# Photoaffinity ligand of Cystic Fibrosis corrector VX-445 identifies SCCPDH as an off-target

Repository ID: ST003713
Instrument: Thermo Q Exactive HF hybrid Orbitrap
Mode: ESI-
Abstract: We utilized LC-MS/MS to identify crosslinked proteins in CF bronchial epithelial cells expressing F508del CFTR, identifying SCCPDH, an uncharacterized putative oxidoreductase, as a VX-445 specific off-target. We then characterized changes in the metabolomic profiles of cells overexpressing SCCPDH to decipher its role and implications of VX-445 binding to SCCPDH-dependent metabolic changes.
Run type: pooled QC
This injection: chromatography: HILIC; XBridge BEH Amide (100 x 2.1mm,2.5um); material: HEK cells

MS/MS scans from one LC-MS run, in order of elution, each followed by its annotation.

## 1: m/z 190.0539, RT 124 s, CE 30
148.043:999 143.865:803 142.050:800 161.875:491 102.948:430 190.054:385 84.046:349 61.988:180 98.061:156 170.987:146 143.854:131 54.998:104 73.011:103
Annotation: Ion formula C7H12NO3S-; adduct and structure open. Likely class: Carboxylic acids and derivatives. Estimated probability 1.00.
Assigned peaks: 190.054: C7H12NO3S- (precursor); 148.043: C5H10NO2S-; 142.050: C6H8NO3-; 98.061: C5H8NO-; 84.046: C4H6NO-; 73.011: C3H5S-

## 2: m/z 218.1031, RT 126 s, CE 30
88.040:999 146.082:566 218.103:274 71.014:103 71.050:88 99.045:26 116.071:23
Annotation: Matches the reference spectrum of pantothenic acid. Formula C9H17NO5, ion [M-H]-, structure CC(C)(CO)C(O)C(=O)NCCC(=O)O.
Assigned peaks: 218.103: C9H16NO5- (precursor); 146.082: C6H12NO3-; 116.071: C5H10NO2-; 99.045: C5H7O2-; 88.040: C3H6NO2-; 71.050: C4H7O-; 71.014: C3H3O2-

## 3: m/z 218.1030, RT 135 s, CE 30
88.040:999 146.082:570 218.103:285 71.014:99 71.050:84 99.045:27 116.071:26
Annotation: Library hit: pantothenic acid; C9H17NO5; [M-H]-; CC(C)(CO)C(O)C(=O)NCCC(=O)O.
Assigned peaks: 218.103: C9H16NO5- (precursor); 146.082: C6H12NO3-; 116.071: C5H10NO2-; 99.045: C5H7O2-; 88.040: C3H6NO2-; 71.050: C4H7O-; 71.014: C3H3O2-

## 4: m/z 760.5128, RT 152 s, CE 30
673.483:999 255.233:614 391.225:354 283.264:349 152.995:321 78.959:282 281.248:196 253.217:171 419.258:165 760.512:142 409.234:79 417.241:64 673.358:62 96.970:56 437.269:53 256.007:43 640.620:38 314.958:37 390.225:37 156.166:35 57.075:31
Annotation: phosphatidylserine; PS 34:1; C40H76NO10P; [M-H]-.
Assigned peaks: 760.512: C40H75NO10P- (precursor); 419.258: C21H40O6P-; 283.264: C18H35O2-; 281.248: C18H33O2-; 255.233: C16H31O2-; 253.217: C16H29O2-; 152.995: C3H6O5P-; 96.970: H2O4P-; 78.959: O3P-

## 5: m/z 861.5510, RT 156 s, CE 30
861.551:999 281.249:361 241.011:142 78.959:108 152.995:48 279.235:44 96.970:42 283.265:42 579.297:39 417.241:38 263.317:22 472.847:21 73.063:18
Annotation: Head-group and chain ions give phosphatidylinositol: PI 18:1_18:1, C45H83O13P, [M-H]-.
Assigned peaks: 861.551: C45H82O13P- (precursor); 283.265: C18H35O2-; 281.249: C18H33O2-; 279.235: C18H31O2-; 241.011: C6H10O8P-; 152.995: C3H6O5P-; 96.970: H2O4P-; 78.959: O3P-

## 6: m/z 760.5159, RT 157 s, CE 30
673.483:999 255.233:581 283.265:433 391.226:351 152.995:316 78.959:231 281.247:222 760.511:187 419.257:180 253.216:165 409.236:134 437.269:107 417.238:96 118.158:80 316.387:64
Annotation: Fragments are those of a phosphatidylserine. Mass fits PS 34:1, C40H76NO10P, as [M-H]-. Only the total of carbons and double bonds is known.
Assigned peaks: 760.511: C40H75NO10P- (precursor); 437.269: C21H42O7P-; 419.257: C21H40O6P-; 283.265: C18H35O2-; 281.247: C18H33O2-; 255.233: C16H31O2-; 253.216: C16H29O2-; 152.995: C3H6O5P-; 78.959: O3P-

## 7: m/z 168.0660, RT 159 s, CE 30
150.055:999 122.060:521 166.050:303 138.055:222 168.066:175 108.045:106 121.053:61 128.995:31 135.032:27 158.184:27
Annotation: Level 2: pyridoxine | C8H11NO3 | [M-H]- | Cc1ncc(CO)c(CO)c1O.
Assigned peaks: 168.066: C8H10NO3- (precursor); 150.055: C8H8NO2-; 138.055: C7H8NO2-; 122.060: C7H8NO-; 108.045: C6H6NO-

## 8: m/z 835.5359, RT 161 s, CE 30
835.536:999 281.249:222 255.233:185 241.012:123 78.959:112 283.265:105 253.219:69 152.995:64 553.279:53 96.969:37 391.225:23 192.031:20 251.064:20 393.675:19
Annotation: Level 3: PI 34:1 | C43H81O13P | [M-H]-.
Assigned peaks: 835.536: C43H80O13P- (precursor); 553.279: C25H46O11P-; 283.265: C18H35O2-; 281.249: C18H33O2-; 255.233: C16H31O2-; 253.219: C16H29O2-; 152.995: C3H6O5P-; 96.969: H2O4P-; 78.959: O3P-

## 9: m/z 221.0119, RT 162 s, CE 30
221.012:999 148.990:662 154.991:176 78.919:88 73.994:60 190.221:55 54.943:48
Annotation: C10H6ClN2O2- fits the precursor and fragments; [M-H]- of C10H7ClN2O2. Structure not assigned.
Assigned peaks: 221.012: C10H6ClN2O2- (precursor); 154.991: C7H4ClO2-

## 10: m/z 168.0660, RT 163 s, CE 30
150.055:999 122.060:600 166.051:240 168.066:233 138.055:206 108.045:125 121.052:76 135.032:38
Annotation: pyridoxine, C8H11NO3, [M-H]-, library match (level 2). SMILES Cc1ncc(CO)c(CO)c1O.
Assigned peaks: 168.066: C8H10NO3- (precursor); 150.055: C8H8NO2-; 138.055: C7H8NO2-; 122.060: C7H8NO-; 108.045: C6H6NO-

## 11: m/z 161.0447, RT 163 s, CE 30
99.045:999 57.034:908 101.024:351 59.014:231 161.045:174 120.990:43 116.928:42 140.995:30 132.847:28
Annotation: Ion formula C6H9O5-; adduct and structure open. Likely class: Fatty Acyls. Estimated probability 1.00.
Assigned peaks: 161.045: C6H9O5- (precursor); 101.024: C4H5O3-; 99.045: C5H7O2-; 59.014: C2H3O2-; 57.034: C3H5O-

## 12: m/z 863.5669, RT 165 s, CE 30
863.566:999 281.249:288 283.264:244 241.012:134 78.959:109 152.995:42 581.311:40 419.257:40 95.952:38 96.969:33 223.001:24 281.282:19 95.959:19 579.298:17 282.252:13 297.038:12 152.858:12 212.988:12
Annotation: Level 3: PI 18:0_18:1 | C45H85O13P | [M-H]-.
Assigned peaks: 863.566: C45H84O13P- (precursor); 283.264: C18H35O2-; 281.282: C19H37O-; 281.249: C18H33O2-; 223.001: C6H8O7P-; 212.988: C4H5O10-; 152.995: C3H6O5P-; 96.969: H2O4P-; 78.959: O3P-
